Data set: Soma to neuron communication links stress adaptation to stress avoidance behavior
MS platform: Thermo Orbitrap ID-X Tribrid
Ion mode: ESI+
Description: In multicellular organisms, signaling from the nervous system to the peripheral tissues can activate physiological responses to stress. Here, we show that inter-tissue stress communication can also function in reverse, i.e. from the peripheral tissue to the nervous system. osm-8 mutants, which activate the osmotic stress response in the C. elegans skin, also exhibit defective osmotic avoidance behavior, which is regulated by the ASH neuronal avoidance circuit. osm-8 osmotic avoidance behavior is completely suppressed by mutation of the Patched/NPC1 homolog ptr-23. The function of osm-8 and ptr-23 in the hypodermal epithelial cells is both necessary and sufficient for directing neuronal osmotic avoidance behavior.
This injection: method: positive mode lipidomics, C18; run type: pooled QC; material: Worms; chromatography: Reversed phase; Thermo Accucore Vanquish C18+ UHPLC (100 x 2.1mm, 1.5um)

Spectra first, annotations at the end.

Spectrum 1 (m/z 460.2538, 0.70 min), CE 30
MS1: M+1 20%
60.0806 | 6 / 102.0911 | 46 / 102.1273 | 7 / 119.0853 | 100 C9H11+ / 123.1167 | 27 C9H15+ / 129.0544 | 4 C6H9O3+ / 135.0802 | 30 C9H11O+ / 145.0495 | 4 / 147.0651 | 3 / 159.0650 | 20 C7H11O4+ / 184.1696 | 3 / 216.1231 | 29 C10H18NO4+ / 246.1334 | 32 C11H20NO5+ / 281.1376 | 5 C15H21O5+ / 320.1335 | 7 C13H22NO8+ / 360.1655 | 26 C16H26NO8+ / 415.2103 | 4 / 460.2539 | 59 C22H38NO9+ (precursor)
Spectrum 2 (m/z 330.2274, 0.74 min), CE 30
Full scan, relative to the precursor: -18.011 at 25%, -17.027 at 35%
60.0807 | 100 C3H10N+ / 131.8511 | 18 / 277.0114 | 19
Spectrum 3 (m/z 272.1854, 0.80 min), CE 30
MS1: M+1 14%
58.0651 | 54 C3H8N+ / 60.0804 | 1 / 70.0650 | 3 C4H8N+ / 84.0804 | 4 C5H10N+ / 106.0859 | 2 / 111.1166 | 2 / 115.0389 | 2 C5H7O3+ / 116.0702 | 3 C5H10NO2+ / 123.1165 | 24 C9H15+ / 126.0907 | 3 C7H12NO+ / 128.1071 | 3 C7H14NO+ / 133.0494 | 2 C5H9O4+ / 138.1274 | 2 / 140.1433 | 9 C9H18N+ / 167.1069 | 2 / 171.1492 | 13 / 196.1687 | 3 C12H22NO+ (loss of C2H4O3) / 272.1857 | 100 C14H26NO4+ (precursor)
Spectrum 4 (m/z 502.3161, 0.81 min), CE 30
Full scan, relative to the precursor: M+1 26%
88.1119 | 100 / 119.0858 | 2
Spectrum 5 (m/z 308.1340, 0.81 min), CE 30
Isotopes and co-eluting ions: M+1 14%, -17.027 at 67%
99.0438 | 6 C5H7O2+ / 115.0390 | 3 / 159.0650 | 100 C7H11O4+
Spectrum 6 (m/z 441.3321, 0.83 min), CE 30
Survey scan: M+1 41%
58.0653 | 7 C3H8N+ / 102.0911 | 60 C5H12NO+ / 119.0852 | 7 C9H11+ / 123.1178 | 6 / 140.1434 | 19 C9H18N+ / 184.1707 | 8 / 239.0917 | 7 C12H15O5+ / 341.2431 | 9 C18H33N2O4+ / 441.3317 | 100 C24H45N2O5+ (precursor)
Spectrum 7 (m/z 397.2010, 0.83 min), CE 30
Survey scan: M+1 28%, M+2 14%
69.0335 | 4 C4H5O+ / 95.9431 | 2 / 111.0436 | 2 / 119.0853 | 100 C9H11+ / 149.8508 | 2 / 171.1161 | 2 / 199.1122 | 3
Spectrum 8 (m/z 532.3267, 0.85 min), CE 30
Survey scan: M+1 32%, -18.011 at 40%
100.1117 | 14 C6H14N+ / 118.0861 | 7 C5H12NO2+ / 118.1223 | 100 C6H16NO+ / 119.0858 | 5 C9H11+ / 119.1259 | 3 / 184.1689 | 2 / 286.1424 | 2
Spectrum 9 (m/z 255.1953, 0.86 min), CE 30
83.0491 | 55 C5H7O+ / 95.0855 | 68 C7H11+ / 109.1009 | 71 C8H13+ / 111.0803 | 96 C7H11O+ / 121.1006 | 71 C9H13+ / 123.1169 | 100 C9H15+ / 125.0956 | 61 C8H13O+ / 127.1120 | 87 C8H15O+ / 135.1173 | 55 C10H15+ / 137.1322 | 50 C10H17+ / 139.1236 | 64 / 141.0903 | 61 C8H13O2+ / 153.1273 | 53 C10H17O+ / 171.1029 | 46 / 177.1648 | 72 / 195.1377 | 57 C12H19O2+ (loss of C3H8O) / 237.1483 | 48 / 237.1841 | 46 C15H25O2+ (loss of H2O)
Spectrum 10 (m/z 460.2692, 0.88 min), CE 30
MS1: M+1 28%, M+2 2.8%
69.0334 | 2 / 119.0854 | 100 C9H11+ / 123.1166 | 4 / 129.0544 | 5 C6H9O3+ / 135.0802 | 28 C9H11O+ / 147.0649 | 3 / 216.1228 | 8 C10H18NO4+ / 246.1334 | 8 C11H20NO5+ / 281.1378 | 4 C15H21O5+ / 415.2111 | 4
Spectrum 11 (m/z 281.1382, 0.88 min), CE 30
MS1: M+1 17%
57.0335 | 14 C3H5O+ / 61.0284 | 6 C2H5O2+ / 69.0333 | 26 C4H5O+ / 74.0964 | 6 / 83.0491 | 11 C5H7O+ / 85.0282 | 10 C4H5O2+ / 91.0388 | 7 C3H7O3+ / 104.9921 | 7 / 107.0854 | 26 C8H11+ / 109.1016 | 4 C8H13+ / 111.0443 | 12 C6H7O2+ / 119.0855 | 7 C9H11+ / 123.0800 | 6 C8H11O+ / 129.0546 | 10 C6H9O3+ / 135.0802 | 100 C9H11O+ / 147.0658 | 4 C6H11O4+ / 263.1696 | 4 / 281.1362 | 6 C15H21O5+ (precursor)
Spectrum 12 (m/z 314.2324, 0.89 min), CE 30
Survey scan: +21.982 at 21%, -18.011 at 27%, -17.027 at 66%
58.0652 | 60 C3H8N+ / 60.0806 | 74 C3H10N+ / 88.1117 | 69 C5H14N+ / 123.1167 | 68 C9H15+ / 314.2295 | 100 C17H32NO4+ (precursor)

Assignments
1 (460.2538): Level 4: C22H38NO9+.
2 (330.2274): The ion is C17H32NO5+.
3 (272.1854): C14H26NO4+; most likely C14H25NO4 as [M+H]+. No structure assigned.
Ranked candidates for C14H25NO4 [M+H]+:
  COC(=O)CCC(=O)OC1CC(C)(C)NC(C)(C)C1, p=25%
  CC1(C)CC(OC(=O)CCCC(=O)O)CC(C)(C)N1, p=23%
  CC(CC(=O)OC1CC(C)(C)NC(C)(C)C1)C(=O)O, p=4%
  none of these, p=48%
4 (502.3161): Formula only (level 4): ion C29H44NO6+; adduct uncertain.
5 (308.1340): C12H22NO8+; most likely C12H18O8 as [M+NH4]+. No structure assigned.
Ranked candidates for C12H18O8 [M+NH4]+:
  2,3-diacetyloxypropyl 2-acetyloxypropanoate, CC(=O)OCC(COC(=O)C(C)OC(C)=O)OC(C)=O, p=11%
  2-(3-acetyloxypropanoyloxy)ethyl 3-acetyloxypropanoate, CC(=O)OCCC(=O)OCCOC(=O)CCOC(C)=O, p=8%
  CC(=O)OCC(COC(C)=O)OC(=O)C(C)OC(C)=O (in silico), p=3%
  5-(1,3-diacetyloxypropan-2-yloxy)-5-oxopentanoic acid, CC(=O)OCC(COC(C)=O)OC(=O)CCCC(=O)O, p=3%
  none of these, p=75%
6 (441.3321): C24H45N2O5+; most likely C24H44N2O5 as [M+H]+. No structure assigned. Class: Piperidines.
Ranked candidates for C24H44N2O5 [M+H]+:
  CC1(C)CC(OC(=O)CCC(=O)OC2CC(C)(C)N(CCO)C(C)(C)C2)CC(C)(C)N1 (in silico), p=12%
  none of these, p=88%
7 (397.2010): The ion is C24H29O5+.
Ranked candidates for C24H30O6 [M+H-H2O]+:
  Dimethyldibenzylidene sorbitol, Cc1ccc(C2OC3COC(c4ccc(C)c(C)c4)OC3C(C(O)CO)O2)cc1C, p=21%
  Cc1ccc(C)c(C2OC3COC(c4cc(C)ccc4C)OC3C(C(O)CO)O2)c1, p=7%
  none of these, p=72%
8 (532.3267): Best ion formula, uncertain: C30H46NO7+. This ion alone may not settle the call.
9 (255.1953): C15H27O3+; most likely C15H26O3 as [M+H]+. No structure assigned.
Ranked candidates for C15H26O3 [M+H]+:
  6-Acetoxydihydrotheaspirane, CC(=O)OC1(C)CCCC(C)(C)C12CCC(C)O2, p=49%
  none of these, p=51%
10 (460.2692): The ion is best explained as C26H38NO6+.
11 (281.1382): The ion is C15H21O5+.
Ranked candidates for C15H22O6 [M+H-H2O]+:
  Cc1ccc(C2OC(CO)C(O)C(C(O)CO)O2)cc1C, p=27%
  Cc1ccc(C2OCC(O)C(C(O)C(O)CO)O2)cc1C, p=9%
  Cc1ccc(C2OCC(O)C(C(O)C(O)CO)O2)c(C)c1, p=7%
  none of these, p=57%
12 (314.2324): The ion is C17H32NO4+.
